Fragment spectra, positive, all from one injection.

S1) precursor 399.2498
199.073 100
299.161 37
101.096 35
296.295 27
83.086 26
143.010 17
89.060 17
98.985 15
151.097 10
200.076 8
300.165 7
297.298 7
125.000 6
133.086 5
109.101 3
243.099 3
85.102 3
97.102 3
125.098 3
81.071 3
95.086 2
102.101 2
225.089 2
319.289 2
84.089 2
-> [M+H]+ of C18H39O7P. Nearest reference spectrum Tri(butoxyethyl)phosphate, CCCCOCCOP(=O)(OCCOCCCC)OCCOCCCC; the fit is partial, so an isomer is as likely. RT 320 s.
Annotated peaks: m/z 83.086 C6H11+; m/z 98.985 H4O4P+; m/z 101.096 C6H13O+; m/z 125.000 C2H6O4P+; m/z 143.010 C2H8O5P+; m/z 199.073 C6H16O5P+; m/z 225.089 C8H18O5P+; m/z 243.099 C8H20O6P+; m/z 299.161 C12H28O6P+

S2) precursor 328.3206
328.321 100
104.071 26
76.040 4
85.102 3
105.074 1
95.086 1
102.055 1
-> The ion is C20H42NO2+. RT 320 s.
Chance of each structure for C20H41NO2 [M+H]+: carboxymethyl-hexadecyl-dimethylazanium, CCCCCCCCCCCCCCCC[N+](C)(C)CC(=O)[O-], p=43%; none of these, p=57%
Annotated peaks: m/z 76.040 C2H6NO2+; m/z 85.102 C6H13+; m/z 104.071 C4H10NO2+; m/z 328.321 C20H42NO2+ (precursor)

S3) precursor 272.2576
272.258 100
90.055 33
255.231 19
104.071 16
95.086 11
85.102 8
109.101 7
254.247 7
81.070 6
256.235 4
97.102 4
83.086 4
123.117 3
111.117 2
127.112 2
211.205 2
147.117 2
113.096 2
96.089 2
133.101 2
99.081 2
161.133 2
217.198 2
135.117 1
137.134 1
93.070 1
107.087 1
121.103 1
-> The ion is C16H34NO2+. RT 319 s.
Annotated peaks: m/z 81.070 C6H9+; m/z 83.086 C6H11+; m/z 85.102 C6H13+; m/z 90.055 C3H8NO2+; m/z 93.070 C7H9+; m/z 95.086 C7H11+; m/z 97.102 C7H13+; m/z 99.081 C6H11O+; m/z 104.071 C4H10NO2+; m/z 109.101 C8H13+; m/z 111.117 C8H15+; m/z 113.096 C7H13O+; m/z 123.117 C9H15+; m/z 127.112 C8H15O+; m/z 133.101 C10H13+; m/z 135.117 C10H15+; m/z 147.117 C11H15+; m/z 211.205 C14H27O+ (C2H7NO lost); m/z 254.247 C16H32NO+ (H2O lost); m/z 255.231 C16H31O2+ (NH3 lost); m/z 272.258 C16H34NO2+ (precursor)

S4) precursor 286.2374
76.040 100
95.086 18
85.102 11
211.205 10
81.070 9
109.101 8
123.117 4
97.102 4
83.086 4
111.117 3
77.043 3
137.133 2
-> Level 3: C16H31NO3 | [M+H]+ | Gly-C14:0 or isomer | CCCCCCCCCCCCCC(=O)NCC(=O)O Chain, branch and double-bond positions are not determined. RT 321 s.
Annotated peaks: m/z 76.040 C2H6NO2+; m/z 81.070 C6H9+; m/z 85.102 C6H13+; m/z 95.086 C7H11+; m/z 97.102 C7H13+; m/z 109.101 C8H13+; m/z 123.117 C9H15+; m/z 137.133 C10H17+; m/z 211.205 C14H27O+ (C2H5NO2 lost)

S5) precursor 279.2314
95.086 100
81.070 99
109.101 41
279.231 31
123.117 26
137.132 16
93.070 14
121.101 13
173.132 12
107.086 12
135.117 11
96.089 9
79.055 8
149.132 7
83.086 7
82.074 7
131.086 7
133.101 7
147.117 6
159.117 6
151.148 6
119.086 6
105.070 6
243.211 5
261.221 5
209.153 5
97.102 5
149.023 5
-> C18H30O2, seen as [M+H]+: FA 18:3. Double-bond position and branching are not determined. RT 314 s.
Annotated peaks: m/z 79.055 C6H7+; m/z 81.070 C6H9+; m/z 83.086 C6H11+; m/z 93.070 C7H9+; m/z 95.086 C7H11+; m/z 97.102 C7H13+; m/z 105.070 C8H9+; m/z 107.086 C8H11+; m/z 109.101 C8H13+; m/z 119.086 C9H11+; m/z 121.101 C9H13+; m/z 123.117 C9H15+; m/z 131.086 C10H11+; m/z 133.101 C10H13+; m/z 135.117 C10H15+; m/z 137.132 C10H17+; m/z 147.117 C11H15+; m/z 149.132 C11H17+; m/z 151.148 C11H19+; m/z 209.153 C13H21O2+ (C5H10 lost); m/z 243.211 C18H27+ (2 H2O lost); m/z 261.221 C18H29O+ (H2O lost); m/z 279.231 C18H31O2+ (precursor)

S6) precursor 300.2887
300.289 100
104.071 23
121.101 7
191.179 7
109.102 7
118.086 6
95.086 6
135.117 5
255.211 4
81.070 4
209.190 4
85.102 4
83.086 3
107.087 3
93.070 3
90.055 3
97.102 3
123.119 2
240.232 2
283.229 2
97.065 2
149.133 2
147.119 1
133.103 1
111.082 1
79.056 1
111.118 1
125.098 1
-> The ion is C18H38NO2+. This ion alone may not settle the call. RT 320 s.
Annotated peaks: m/z 81.070 C6H9+; m/z 83.086 C6H11+; m/z 85.102 C6H13+; m/z 90.055 C3H8NO2+; m/z 93.070 C7H9+; m/z 95.086 C7H11+; m/z 97.065 C6H9O+; m/z 97.102 C7H13+; m/z 104.071 C4H10NO2+; m/z 109.102 C8H13+; m/z 118.086 C5H12NO2+; m/z 121.101 C9H13+; m/z 135.117 C10H15+; m/z 149.133 C11H17+; m/z 240.232 C15H30NO+ (C3H8O lost); m/z 300.289 C18H38NO2+ (precursor)

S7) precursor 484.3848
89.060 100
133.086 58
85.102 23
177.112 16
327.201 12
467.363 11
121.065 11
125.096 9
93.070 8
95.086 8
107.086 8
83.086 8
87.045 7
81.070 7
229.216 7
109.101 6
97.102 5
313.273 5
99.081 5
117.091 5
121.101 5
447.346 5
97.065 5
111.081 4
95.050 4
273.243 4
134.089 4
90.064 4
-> C24H54NO8+; most likely C24H50O8 as [M+NH4]+. No structure assigned. RT 315 s.
Chance of each structure for C24H50O8 [M+NH4]+: CCCCCCCCCCOCCOCCOCCOCCOCCOCCOCCO, p=50%; none of these, p=50%
Annotated peaks: m/z 81.070 C6H9+; m/z 83.086 C6H11+; m/z 85.102 C6H13+; m/z 87.045 C4H7O2+; m/z 89.060 C4H9O2+; m/z 93.070 C7H9+; m/z 95.050 C6H7O+; m/z 95.086 C7H11+; m/z 97.065 C6H9O+; m/z 97.102 C7H13+; m/z 99.081 C6H11O+; m/z 107.086 C8H11+; m/z 109.101 C8H13+; m/z 111.081 C7H11O+; m/z 117.091 C6H13O2+; m/z 121.065 C8H9O+; m/z 121.101 C9H13+; m/z 125.096 C8H13O+; m/z 133.086 C6H13O3+; m/z 177.112 C8H17O4+; m/z 229.216 C14H29O2+; m/z 327.201 C14H31O8+

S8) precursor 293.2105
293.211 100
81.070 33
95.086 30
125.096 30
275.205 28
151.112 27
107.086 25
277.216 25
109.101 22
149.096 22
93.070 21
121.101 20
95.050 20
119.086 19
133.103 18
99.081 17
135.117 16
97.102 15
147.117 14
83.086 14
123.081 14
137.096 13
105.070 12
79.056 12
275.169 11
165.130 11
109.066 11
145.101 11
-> The ion is C18H29O3+. Likely class: Fatty Acyls. RT 312 s.
Annotated peaks: m/z 81.070 C6H9+; m/z 83.086 C6H11+; m/z 93.070 C7H9+; m/z 95.050 C6H7O+; m/z 95.086 C7H11+; m/z 97.102 C7H13+; m/z 99.081 C6H11O+; m/z 105.070 C8H9+; m/z 107.086 C8H11+; m/z 109.101 C8H13+; m/z 119.086 C9H11+; m/z 121.101 C9H13+; m/z 123.081 C8H11O+; m/z 125.096 C8H13O+; m/z 135.117 C10H15+; m/z 137.096 C9H13O+; m/z 145.101 C11H13+; m/z 147.117 C11H15+; m/z 149.096 C10H13O+; m/z 151.112 C10H15O+; m/z 293.211 C18H29O3+ (precursor)

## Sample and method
Listed for the study as a whole: Homo sapiens, environmental samples
Mass spectrometer: Orbitrap (Q-Exactive)
Study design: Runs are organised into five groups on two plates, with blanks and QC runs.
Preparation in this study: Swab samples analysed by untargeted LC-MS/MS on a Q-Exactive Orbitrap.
Run details: material: swab
